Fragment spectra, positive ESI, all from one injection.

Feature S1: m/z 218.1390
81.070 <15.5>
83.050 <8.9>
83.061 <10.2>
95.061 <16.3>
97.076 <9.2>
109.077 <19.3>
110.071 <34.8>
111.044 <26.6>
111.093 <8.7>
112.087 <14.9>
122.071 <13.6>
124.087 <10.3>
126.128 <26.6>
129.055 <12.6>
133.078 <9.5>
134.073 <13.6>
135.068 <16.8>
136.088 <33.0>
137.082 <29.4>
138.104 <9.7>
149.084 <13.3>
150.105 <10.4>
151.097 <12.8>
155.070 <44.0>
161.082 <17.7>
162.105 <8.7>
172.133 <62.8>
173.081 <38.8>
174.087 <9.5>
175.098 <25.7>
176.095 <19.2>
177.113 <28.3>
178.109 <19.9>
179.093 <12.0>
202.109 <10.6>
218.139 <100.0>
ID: Ion formula probably C10H20NO4+. Elutes at 10.8 min.
Annotated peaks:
218.139: C10H20NO4+ precursor
202.109: C9H16NO4+ (loss of CH4)
178.109: C7H16NO4+ (loss of C3H4)
177.113: C8H17O4+ (loss of C2H3N)
175.098: C8H15O4+ (loss of C2H5N)
173.081: C8H13O4+ (loss of C2H7N)
172.133: C9H18NO2+ (loss of CH2O2)
161.082: C7H13O4+ (loss of C3H7N)
151.097: C6H15O4+ (loss of C4H5N)
137.082: C5H13O4+ (loss of C5H7N)
129.055: C6H9O3+ (loss of C4H11NO)
126.128: C8H16N+ (loss of C2H4O4)
111.044: C6H7O2+
83.050: C5H7O+
81.070: C6H9+

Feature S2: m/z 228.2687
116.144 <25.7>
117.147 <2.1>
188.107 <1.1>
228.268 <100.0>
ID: Ion formula C15H34N+; adduct and structure open. Class: Organonitrogen compounds. Elutes at 10.8 min.
Annotated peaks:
228.268: C15H34N+ precursor
116.144: C7H18N+

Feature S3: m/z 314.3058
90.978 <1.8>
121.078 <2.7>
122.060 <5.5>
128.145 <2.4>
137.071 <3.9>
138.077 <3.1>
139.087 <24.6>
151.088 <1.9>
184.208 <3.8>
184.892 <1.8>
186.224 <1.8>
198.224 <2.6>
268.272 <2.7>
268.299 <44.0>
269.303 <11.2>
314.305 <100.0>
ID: C19H40NO2+; most likely C19H39NO2 as [M+H]+. No structure assigned. Class: Carboxylic acids and derivatives. Elutes at 10.8 min.
Chance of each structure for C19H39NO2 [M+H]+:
19% CCCCCCCCCCCCCNC(C(=O)O)C(C)CC
4% CCCCCCCCCCCCNC(CCCCC)C(=O)O (in silico)
3% CCCCCCCCCCCC(NCCCCCC)C(=O)O (in silico)
74% none of these
Annotated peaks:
314.305: C19H40NO2+ precursor
268.299: C18H38N+ (loss of CH2O2)
198.224: C13H28N+
186.224: C12H28N+
184.208: C12H26N+
128.145: C8H18N+

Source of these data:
Sample origin: Homo sapiens
MS platform: Q Exactive
Preparation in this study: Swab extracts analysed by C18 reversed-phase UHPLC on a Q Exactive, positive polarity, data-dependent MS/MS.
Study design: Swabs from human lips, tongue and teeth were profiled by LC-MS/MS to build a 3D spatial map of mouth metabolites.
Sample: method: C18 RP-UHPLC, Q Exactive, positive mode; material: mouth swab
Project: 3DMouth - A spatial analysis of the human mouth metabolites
Tags: Human, Swab, Mouth, Teeth
Accession: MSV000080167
